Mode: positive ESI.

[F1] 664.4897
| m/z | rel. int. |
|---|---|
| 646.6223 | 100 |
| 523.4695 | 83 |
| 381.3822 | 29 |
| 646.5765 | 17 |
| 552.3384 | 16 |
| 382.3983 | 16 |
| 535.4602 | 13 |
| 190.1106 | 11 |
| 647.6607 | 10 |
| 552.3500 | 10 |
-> PE 30:0, C35H70NO8P, [M+H]+; phosphatidylethanolamine by its class-specific fragments. Sum composition; the individual chains are not resolved. Observed at 645 s.
Fragment ions: 523.4695 C33H63O4+

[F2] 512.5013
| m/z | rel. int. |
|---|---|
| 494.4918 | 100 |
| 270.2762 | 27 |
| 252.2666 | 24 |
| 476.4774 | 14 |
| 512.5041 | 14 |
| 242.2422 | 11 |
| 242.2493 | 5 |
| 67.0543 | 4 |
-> Ion C32H66NO3+, likely [M+H]+ of C32H65NO3; structure open. Class: Sphingolipids. (p = 0.99). Observed at 647 s.
Fragment ions: 67.0543 C5H7+ | 242.2493 C15H32NO+ | 252.2666 C17H34N+ | 494.4918 C32H64NO2+ | 512.5041 precursor

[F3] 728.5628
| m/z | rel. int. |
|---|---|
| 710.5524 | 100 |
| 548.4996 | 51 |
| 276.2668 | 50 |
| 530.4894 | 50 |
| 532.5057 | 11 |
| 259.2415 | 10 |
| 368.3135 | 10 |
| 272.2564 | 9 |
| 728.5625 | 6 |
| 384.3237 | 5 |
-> Ion C41H78NO9+, likely [M+H]+ of C41H77NO9; structure open. Class: Sphingolipids. (p = 0.95). Observed at 643 s.
Fragment ions: 259.2415 C19H31+ | 272.2564 C16H34NO2+ | 276.2668 C19H34N+ | 368.3135 C22H42NO3+ | 532.5057 C35H66NO2+ | 548.4996 C35H66NO3+ | 710.5524 C41H76NO8+ | 728.5625 precursor

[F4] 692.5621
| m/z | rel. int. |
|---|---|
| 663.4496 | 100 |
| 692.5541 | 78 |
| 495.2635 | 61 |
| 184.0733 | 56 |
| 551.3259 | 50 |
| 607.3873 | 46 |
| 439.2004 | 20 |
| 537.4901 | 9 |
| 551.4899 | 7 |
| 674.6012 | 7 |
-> [M+H]+ of PC O-30:0, C38H78NO7P (rule-based lipid annotation). Sum composition; the individual chains are not resolved. Observed at 654 s.
Fragment ions: 184.0733 C5H15NO4P+ | 537.4901 C34H65O4+ | 692.5541 precursor

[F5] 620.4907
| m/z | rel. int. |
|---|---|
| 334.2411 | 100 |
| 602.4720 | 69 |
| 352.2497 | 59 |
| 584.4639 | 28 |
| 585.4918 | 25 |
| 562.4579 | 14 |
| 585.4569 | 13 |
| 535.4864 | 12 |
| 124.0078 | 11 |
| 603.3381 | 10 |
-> Ion C34H70NO6S+, likely [M+H]+ of C34H69NO6S; structure open. Class: Fatty Acyls. (p = 0.94). Observed at 646 s.
Fragment ions: 124.0078 C2H6NO3S+ | 352.2497 C17H38NO4S+ | 585.4569 C34H65O5S+
Possible structures for C34H69NO6S [M+H]+ (probability): Sulfobacin A, CC(C)CCCCCCCCCCCC(O)CC(=O)NC(CS(=O)(=O)O)C(O)CCCCCCCCCCCC(C)C, p=0.30 | CCCCCCCCCCCCCCCC(O)C(=O)NC(CS(=O)(=O)O)C(O)CCCCCCCCCCCCCC, p=0.17 | CC(C)CCCCCCCCCCCCC(O)C(=O)NC(CS(=O)(=O)O)C(O)CCCCCCCCCCCC(C)C (in silico), p=0.05 | something else, p=0.48

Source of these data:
Source given for the study: unidentified soil organisms
MS platform: TripleTOF 5600
Sample: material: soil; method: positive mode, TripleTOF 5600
Project: Nitrogen deposition soil samples
Repository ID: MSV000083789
